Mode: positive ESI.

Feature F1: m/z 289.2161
79.0548,22 C6H7+;81.0704,69 C6H9+;91.0547,52 C7H7+;93.0703,45 C7H9+;95.0860,34 C7H11+;105.0702,89 C8H9+;
107.0858,46 C8H11+;109.1015,26 C8H13+;119.0857,58 C9H11+;121.1013,16 C9H13+;123.1170,20 C9H15+;131.0856,24 C10H11+;
133.1012,85 C10H13+;145.1011,45 C11H13+;147.1167,49 C11H15+;151.1117,17 C10H15O+;159.1168,27 C12H15+;161.1324,16 C12H17+;
173.1324,16 C13H17+;239.1793,15 C18H23+;257.1898,32 C18H25O+;289.2156,100 precursor
Best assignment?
Composition C19H29O2+; not identified further. Retention 628 s.

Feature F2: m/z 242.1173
114.0552,3;115.0544,3;165.0698,20 C13H9+;167.0729,4;180.0807,16 C13H10N+;182.0963,100 C13H12N+;
242.1174,42 precursor
Annotation?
Composition C15H16NO2+; not identified further. Retention 594 s.

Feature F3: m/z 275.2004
79.0548,21 C6H7+;81.0704,26 C6H9+;91.0547,34 C7H7+;93.0703,25 C7H9+;95.0495,12 C6H7O+;95.0859,18 C7H11+;
105.0702,45 C8H9+;107.0858,21 C8H11+;109.1014,10 C8H13+;117.0700,12 C9H9+;119.0856,33 C9H11+;121.1013,14 C9H13+;
131.0855,18 C10H11+;133.1011,33 C10H13+;135.0804,8 C9H11O+;145.1011,18 C11H13+;147.1167,24 C11H15+;149.0960,13 C10H13O+;
159.1167,14 C12H15+;239.1792,9 C18H23+;257.1897,15 C18H25O+;275.2003,100 precursor
What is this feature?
Composition C18H27O2+; not identified further. Retention 625 s.

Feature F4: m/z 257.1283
84.0437,6 C4H6NO+;86.0957,12 C5H12N+;109.0287,5 C6H5O2+;145.1008,5 C11H13+;184.1120,8 C13H14N+;186.1146,8 C12H14N2+•;
197.0826,6;197.1285,8;200.0941,13 C12H12N2O+•;201.1387,15 C13H17N2+;211.0876,4 C13H11N2O+;212.1071,15 C14H14NO+;
213.0661,8 C12H9N2O2+;213.1016,5;214.1084,9;227.0817,6 C13H11N2O2+;228.0888,21 C13H12N2O2+•;229.0981,29 C13H13N2O2+;
229.1333,65 C14H17N2O+;241.0969,10 C14H13N2O2+;242.1048,25 C14H14N2O2+•;257.1282,100 precursor
What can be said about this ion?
Composition C15H17N2O2+; not identified further. Retention 606 s.

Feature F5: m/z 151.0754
79.0548,24 C6H7+;81.0705,11 C6H9+;83.0497,7 C5H7O+;91.0547,20 C7H7+;93.0340,25 C6H5O+;93.0614,7;
93.0703,17 C7H9+;95.0496,14 C6H7O+;97.0652,15 C6H9O+;107.0495,10 C7H7O+;107.0859,17 C8H11+;109.0652,12 C7H9O+;
110.0364,7;111.0443,100 C6H7O2+;111.0806,14;121.0286,18 C7H5O2+;121.0552,8;125.0235,13;
125.0599,48 C7H9O2+;125.0709,10;125.0963,7;135.0441,11 C8H7O2+
Identity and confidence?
Composition C9H11O2+; not identified further. Retention 569 s.

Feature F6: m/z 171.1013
72.0814,5;73.0847,3;79.0548,6 C6H7+;83.0861,100 C6H11+;91.0547,4 C7H7+;93.0703,16 C7H9+;
95.0496,3;95.0860,5 C7H11+;97.0652,7 C6H9O+;111.0807,22 C7H11O+;121.0649,5 C8H9O+;125.0963,4 C8H13O+;
129.0700,2;139.0753,3;143.0855,3;157.0859,3
Which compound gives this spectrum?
Composition C9H15O3+; not identified further. Retention 630 s.

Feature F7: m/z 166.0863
79.0548,2 C6H7+;95.0132,22;96.0165,2;103.0546,7 C8H7+;106.0655,4;108.0447,10;
120.0809,100 C8H10N+;131.0491,2 C9H7O+;134.0601,3;138.0547,3;138.0634,3;166.0861,10 precursor
What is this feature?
[M+H]+ of C9H11NO2. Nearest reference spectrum Phenylalanine, NC(Cc1ccccc1)C(=O)O; the fit is partial, so an isomer is as likely. Retention 573 s.

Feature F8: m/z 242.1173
115.0544,3;165.0699,19 C13H9+;167.0729,4;180.0807,15 C13H10N+;182.0964,100 C13H12N+;242.1174,47 precursor
Best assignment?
Likely formula C15H15NO2 ([M+H]+, ion C15H16NO2+). Retention 653 s.

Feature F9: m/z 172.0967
84.0814,3;85.0654,24 C5H9O+;86.0970,12 C5H12N+;90.0555,100 C3H8NO2+;91.0547,26 C7H7+;96.0449,8 C5H6NO+;
106.0388,4;114.0555,3;114.0916,3;116.0576,3;118.0652,11 C8H8N+;118.0734,8;
124.0396,5 C6H6NO2+;128.1070,3;129.0701,4;131.0854,4;132.0447,3;132.0804,4;
132.0889,7;146.0598,21;146.0946,4;159.1124,3
Identity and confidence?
Likely formula C8H13NO3 ([M+H]+, ion C8H14NO3+). Retention 579 s.

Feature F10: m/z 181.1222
79.0548,16 C6H7+;81.0704,15 C6H9+;83.0497,15 C5H7O+;91.0546,16 C7H7+;93.0703,41 C7H9+;95.0495,9 C6H7O+;
95.0859,24 C7H11+;97.0651,11 C6H9O+;105.0702,12 C8H9+;107.0858,55 C8H11+;109.0650,11 C7H9O+;111.0443,100 C6H7O2+;
120.0809,11;121.0649,80 C8H9O+;121.0842,40;121.1012,24 C9H13+;125.0597,43 C7H9O2+;135.0804,28 C9H11O+;
135.1167,40 C10H15+;145.1010,30 C11H13+;163.1115,29 C11H15O+;181.1220,62 precursor
What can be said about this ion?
Best formula C11H16O2 as [M+H]+; not identified further. Retention 624 s.

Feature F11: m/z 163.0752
79.0548,9 C6H7+;81.0704,5 C6H9+;91.0547,5 C7H7+;93.0703,11 C7H9+;95.0496,3 C6H7O+;95.0859,4;
103.0544,3 C8H7+;105.0338,2 C7H5O+;105.0702,4 C8H9+;107.0494,5 C7H7O+;107.0858,14 C8H11+;109.0287,2 C6H5O2+;
117.0698,4 C9H9+;119.0856,2 C9H11+;121.0649,5 C8H9O+;121.1013,7;131.0491,3 C9H7O+;135.0442,4 C8H7O2+;
135.0805,6 C9H11O+;135.1168,4;145.1011,8;163.0752,100 precursor
Annotation?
Composition C10H11O2+; not identified further. Retention 626 s.

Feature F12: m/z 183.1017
71.0498,3;81.0704,13 C6H9+;83.0861,8 C6H11+;85.0653,3;87.0445,3;91.0547,7 C7H7+;
93.0704,5 C7H9+;95.0496,6 C6H7O+;95.0860,10 C7H11+;107.0858,3;109.1015,100 C8H13+;111.0807,4;
119.0857,9 C9H11+;123.0442,8 C7H7O2+;123.0805,3;137.0794,4;137.0959,6 C9H13O+;153.0698,3;
155.0854,4;155.1064,6 C9H15O2+;173.1172,13;183.1004,4 precursor
Annotation?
Likely formula C10H14O3 ([M+H]+, ion C10H15O3+). Retention 610 s.

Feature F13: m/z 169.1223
70.0658,7;71.0498,14 C4H7O+;79.0548,9 C6H7+;81.0705,100 C6H9+;83.0861,21 C6H11+;85.0653,5 C5H9O+;
91.0547,11 C7H7+;93.0703,21 C7H9+;95.0496,4 C6H7O+;95.0860,15 C7H11+;105.0703,14 C8H9+;107.0858,5 C8H11+;
109.0651,7 C7H9O+;109.1015,13 C8H13+;111.0444,10 C6H7O2+;111.0808,8 C7H11O+;123.1170,40 C9H15+;126.0552,4;
133.1013,14 C10H13+;141.0699,5;151.1117,4 C10H15O+;169.1224,7 precursor
Identity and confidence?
Composition C10H17O2+; not identified further. Retention 639 s.

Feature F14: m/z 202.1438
71.0498,4;72.0815,19 C4H10N+;86.0970,100 C5H12N+;118.0865,4 C5H12NO2+;132.1020,22 C6H14NO2+;142.1227,4 C8H16NO+;
146.1174,2;156.1383,10 C9H18NO+;184.0064,2
Identity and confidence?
Likely formula C10H19NO3 ([M+H]+, ion C10H20NO3+). Likely class: Carboxylic acids and derivatives. Retention 571 s.

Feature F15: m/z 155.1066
71.0498,34 C4H7O+;72.9378,54;79.0548,20 C6H7+;81.0341,20 C5H5O+;81.0705,91 C6H9+;83.0861,17 C6H11+;
85.0653,20 C5H9O+;90.9482,20;91.0547,23 C7H7+;93.0704,15 C7H9+;95.0496,41 C6H7O+;95.0860,67 C7H11+;
97.0652,19 C6H9O+;109.1015,100 C8H13+;111.0807,24 C7H11O+;113.0964,17 C7H13O+;113.9639,57;127.1119,33 C8H15O+;
131.9743,38;137.0598,23;137.0961,16 C9H13O+;155.1064,19 precursor
What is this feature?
Formula only (level 4): ion C9H15O2+; adduct uncertain. Retention 625 s.

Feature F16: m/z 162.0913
80.0501,11 C5H6N+;91.0547,9 C7H7+;93.0704,8 C7H9+;94.0656,12 C6H8N+;95.0496,10 C6H7O+;96.0449,21 C5H6NO+;
103.0547,7 C8H7+;105.0339,18 C7H5O+;105.0702,9 C8H9+;106.0372,41;108.0448,100 C6H6NO+;118.0653,14 C8H8N+;
120.0810,52 C8H10N+;122.0603,33 C7H8NO+;122.0966,7;131.0731,8;136.0217,11;136.0756,25 C8H10NO+;
136.1122,8;146.0591,9;146.0963,33;147.0441,8
Best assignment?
Composition C10H12NO+; not identified further. Retention 608 s.
Candidates for C10H13NO2 [M+H-H2O]+, with the chance of each: phenacetin, CCOc1ccc(NC(C)=O)cc1 (0.16); something else (0.84)

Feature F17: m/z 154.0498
70.0658,2;80.0501,14 C5H6N+;81.0341,15 C5H5O+;84.0449,2;84.0813,4;94.0656,4;
95.0860,2;98.0605,5 C5H8NO+;108.0448,26 C6H6NO+;108.0812,2;109.0287,20 C6H5O2+;109.1015,3;
112.0396,2;124.0394,2;125.0473,2;126.0551,14 C6H8NO2+;126.0915,3;129.9958,4;
136.0393,7 C7H6NO2+;137.0233,76 C7H5O3+;152.0342,8;154.0499,100 precursor
Best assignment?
Likely formula C7H7NO3 ([M+H]+, ion C7H8NO3+). Retention 616 s.

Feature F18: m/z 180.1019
70.0657,2;80.0500,7 C5H6N+;82.0656,7 C5H8N+;94.0656,5 C6H8N+;101.0600,89 C5H9O2+;106.0654,3;
108.0811,5 C7H10N+;120.0809,23 C8H10N+;121.0843,11;122.0876,17;122.0965,5 C8H12N+;132.0808,6 C9H10N+;
134.0963,4 C9H12N+;136.0756,25 C8H10NO+;136.1029,3;136.1121,7 C9H14N+;140.0705,17 C7H10NO2+;150.0912,100 C9H12NO+;
156.0654,2;164.0164,5;164.0704,61 C9H10NO2+;164.0976,3
What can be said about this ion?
Composition C10H14NO2+; not identified further. Retention 605 s.

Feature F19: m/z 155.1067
71.0498,28 C4H7O+;71.0862,35 C5H11+;72.9378,6;79.0549,5 C6H7+;81.0341,13 C5H5O+;81.0705,17 C6H9+;
85.0290,32 C4H5O2+;85.0654,16 C5H9O+;91.0548,13 C7H7+;93.0704,20 C7H9+;95.0497,35 C6H7O+;95.0860,100 C7H11+;
99.0445,14 C5H7O2+;99.0809,19 C6H11O+;109.0652,4 C7H9O+;109.1015,47 C8H13+;113.0600,7 C6H9O2+;113.9639,5;
119.0858,11 C9H11+;127.1118,9 C8H15O+;137.0961,9 C9H13O+;155.1062,9 precursor
What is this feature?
Likely formula C9H14O2 ([M+H]+, ion C9H15O2+). Retention 594 s.
Candidates for C9H14O2 [M+H]+, with the chance of each: 5-pent-1-enyloxolan-2-one, CCCC=CC1CCC(=O)O1 (0.07); 5-(3-methylbut-1-enyl)oxolan-2-one, CC(C)C=CC1CCC(=O)O1 (0.04); something else (0.89)

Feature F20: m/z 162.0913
79.0549,5 C6H7+;80.0501,9 C5H6N+;84.0450,13 C4H6NO+;91.0547,9 C7H7+;93.0703,8 C7H9+;94.0656,6 C6H8N+;
95.0496,3;105.0702,4 C8H9+;106.0655,17 C7H8N+;107.0858,7 C8H11+;108.0447,7 C6H6NO+;115.0545,7 C9H7+;
116.0708,6;117.0701,22 C9H9+;118.0653,13 C8H8N+;119.0732,15 C8H9N+•;120.0810,8 C8H10N+;132.0809,13 C9H10N+;
133.0887,3;134.0965,100 C9H12N+;144.0807,8 C10H10N+;162.0913,90 precursor
Best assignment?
Composition C10H12NO+; not identified further. Retention 632 s.

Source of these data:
Mass spectrometer: Q Exactive
Run type: medium control
Extract: methanol
Dataset: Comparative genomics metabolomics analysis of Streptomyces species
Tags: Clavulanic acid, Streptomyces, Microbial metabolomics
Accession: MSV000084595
